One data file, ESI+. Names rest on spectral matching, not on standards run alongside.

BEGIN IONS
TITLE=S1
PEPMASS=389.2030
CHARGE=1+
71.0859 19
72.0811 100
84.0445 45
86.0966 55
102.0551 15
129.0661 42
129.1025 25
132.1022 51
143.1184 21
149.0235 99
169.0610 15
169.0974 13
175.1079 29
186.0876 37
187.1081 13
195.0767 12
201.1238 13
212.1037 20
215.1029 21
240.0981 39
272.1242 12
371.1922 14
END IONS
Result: C16H29N4O7+; most likely C16H28N4O7 as [M+H]+. No structure assigned. Observed at 61 s.
Fragment ions: 71.0859: C5H11+; 72.0811: C4H10N+; 84.0445: C4H6NO+; 86.0966: C5H12N+; 102.0551: C4H8NO2+; 129.0661: C5H9N2O2+; 129.1025: C6H13N2O+; 132.1022: C6H14NO2+; 143.1184: C7H15N2O+; 149.0235: C8H5O3+; 169.0610: C7H9N2O3+; 169.0974: C8H13N2O2+; 175.1079: C7H15N2O3+; 186.0876: C7H12N3O3+; 187.1081: C8H15N2O3+; 195.0767: C9H11N2O3+; 201.1238: C9H17N2O3+; 212.1037: C9H14N3O3+; 215.1029: C9H15N2O4+; 240.0981: C10H14N3O4+; 272.1242: C11H18N3O5+; 371.1922: C16H27N4O6+

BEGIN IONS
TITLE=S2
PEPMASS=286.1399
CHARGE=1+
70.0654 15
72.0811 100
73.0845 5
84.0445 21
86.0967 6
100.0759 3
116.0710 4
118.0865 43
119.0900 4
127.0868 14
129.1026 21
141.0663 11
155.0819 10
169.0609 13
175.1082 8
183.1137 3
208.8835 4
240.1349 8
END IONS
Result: C12H20N3O5+; most likely C12H19N3O5 as [M+H]+. No structure assigned. Likely class: Carboxylic acids and derivatives. Observed at 62 s.
Fragment ions: 70.0654: C4H8N+; 72.0811: C4H10N+; 84.0445: C4H6NO+; 86.0967: C5H12N+; 116.0710: C5H10NO2+; 118.0865: C5H12NO2+; 127.0868: C6H11N2O+; 129.1026: C6H13N2O+; 141.0663: C6H9N2O2+; 155.0819: C7H11N2O2+; 169.0609: C7H9N2O3+; 175.1082: C7H15N2O3+; 240.1349: C11H18N3O3+
Chance of each structure: CC(C)C(NC(=O)CNC(=O)C1CCC(=O)N1)C(=O)O as [M+H]+ (in silico): 19%; Glu-Gly-Val, CC(C)C(NC(=O)CNC(=O)C(N)CCC(=O)O)C(=O)O as [M+H-H2O]+: 5%; none of these: 76%

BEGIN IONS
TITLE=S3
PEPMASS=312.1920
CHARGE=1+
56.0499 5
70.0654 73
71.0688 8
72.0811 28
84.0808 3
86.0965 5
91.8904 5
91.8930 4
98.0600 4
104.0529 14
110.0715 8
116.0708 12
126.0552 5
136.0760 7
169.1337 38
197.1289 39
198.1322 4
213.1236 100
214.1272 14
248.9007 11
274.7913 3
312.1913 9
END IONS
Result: Formula C15H25N3O4, ion [M+H]+. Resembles Val-pro-pro (CC(C)C(N)C(=O)N1CCCC1C(=O)N1CCCC1C(=O)O) but not peak for peak; possibly an isomer. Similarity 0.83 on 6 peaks. Observed at 62 s.
Fragment ions: 70.0654: C4H8N+; 72.0811: C4H10N+; 116.0708: C5H10NO2+; 169.1337: C9H17N2O+; 197.1289: C10H17N2O2+; 213.1236: C10H17N2O3+; 312.1913: C15H26N3O4+ (precursor)

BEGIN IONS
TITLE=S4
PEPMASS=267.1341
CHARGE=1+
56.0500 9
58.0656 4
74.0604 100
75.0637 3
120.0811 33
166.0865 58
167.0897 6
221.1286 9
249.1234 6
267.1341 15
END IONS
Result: Neutral formula C13H18N2O4 ([M+H]+); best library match H-Thr-Phe-OH, SMILES C(Cc1ccccc1)(NC(=O)C(N)C(C)O)C(=O)O. Observed at 65 s.
Fragment ions: 56.0500: C3H6N+; 58.0656: C3H8N+; 74.0604: C3H8NO+; 120.0811: C8H10N+ phenylalanine immonium; 166.0865: C9H12NO2+ from *NC(Cc1ccccc1)C(=O)O; 221.1286: C12H17N2O2+; 249.1234: C13H17N2O3+; 267.1341: C13H19N2O4+ (precursor)

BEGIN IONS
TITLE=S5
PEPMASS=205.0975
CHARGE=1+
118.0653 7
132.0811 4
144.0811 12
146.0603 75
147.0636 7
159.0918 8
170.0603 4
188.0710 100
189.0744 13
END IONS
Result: Neutral formula C11H12N2O2 ([M+H]+); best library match Tryptophan, SMILES NC(Cc1c[nH]c2ccccc12)C(=O)O. Ambiguous: O=C(O)CNCc1c[nH]c2ccccc12 fits too. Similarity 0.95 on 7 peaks. Observed at 65 s.
Fragment ions: 118.0653: C8H8N+; 132.0811: C9H10N+; 144.0811: C10H10N+; 146.0603: C9H8NO+; 159.0918: C10H11N2+; 170.0603: C11H8NO+; 188.0710: C11H10NO2+

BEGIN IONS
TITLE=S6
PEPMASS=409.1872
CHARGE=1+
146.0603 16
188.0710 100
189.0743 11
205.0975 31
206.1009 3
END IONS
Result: The ion is C22H25N4O4+. Observed at 65 s.
Fragment ions: 146.0603: C9H8NO+; 188.0710: C11H10NO2+; 205.0975: C11H13N2O2+
Chance of each structure for C11H12N2O2 [2M+H]+: Tryptophan, NC(Cc1c[nH]c2ccccc12)C(=O)O: 30%; none of these: 70%

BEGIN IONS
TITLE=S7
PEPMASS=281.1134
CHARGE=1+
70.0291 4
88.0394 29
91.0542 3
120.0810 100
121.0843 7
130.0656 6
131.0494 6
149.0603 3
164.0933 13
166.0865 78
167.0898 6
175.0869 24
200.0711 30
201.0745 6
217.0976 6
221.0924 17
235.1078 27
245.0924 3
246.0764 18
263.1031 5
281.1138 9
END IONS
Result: [M+H]+, C13H16N2O5, NC(CC(=O)O)C(O)=NC(Cc1ccccc1)C(=O)O, Asp-Phe [level 2]. Observed at 68 s.
Fragment ions: 70.0291: C3H4NO+; 88.0394: C3H6NO2+; 91.0542: C7H7+ benzyl/tropylium; 120.0810: C8H10N+ phenylalanine immonium; 130.0656: C9H8N+; 131.0494: C9H7O+; 149.0603: C9H9O2+ from *C(Cc1ccccc1)C(=O)O; 166.0865: C9H12NO2+; 175.0869: C10H11N2O+; 200.0711: C12H10NO2+; 217.0976: C12H13N2O2+; 221.0924: C11H13N2O3+ from *C(N)C(O)=NC(Cc1ccccc1)C(=O)O; 235.1078: C12H15N2O3+; 245.0924: C13H13N2O3+; 246.0764: C13H12NO4+; 263.1031: C13H15N2O4+; 281.1138: C13H17N2O5+ (precursor)

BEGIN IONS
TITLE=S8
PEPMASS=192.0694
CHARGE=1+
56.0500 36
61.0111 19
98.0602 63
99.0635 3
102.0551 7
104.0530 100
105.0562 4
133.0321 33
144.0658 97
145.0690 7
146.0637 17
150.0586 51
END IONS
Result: Level 2: N-acetyl-dl-methionine | C7H13NO3S | [M+H]+ | CSCCC(N=C(C)O)C(=O)O Ambiguous: CCCC(=O)NC(CS)C(=O)O fits too. Observed at 71 s.
Fragment ions: 56.0500: C3H6N+; 61.0111: C2H5S+; 98.0602: C5H8NO+; 102.0551: C4H8NO2+; 104.0530: C4H10NS+; 133.0321: C5H9O2S+; 144.0658: C6H10NO3+; 146.0637: C6H12NOS+; 150.0586: C5H12NO2S+

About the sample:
Sample origin: Homo sapiens
Instrument: Q Exactive
Preparation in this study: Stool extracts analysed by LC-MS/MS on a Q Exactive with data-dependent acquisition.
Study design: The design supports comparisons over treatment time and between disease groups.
Sample metadata: material: feces; clinical group: ulcerative colitis; time: last week
Project: Untargeted Metabolomics Samples UCSD
MassIVE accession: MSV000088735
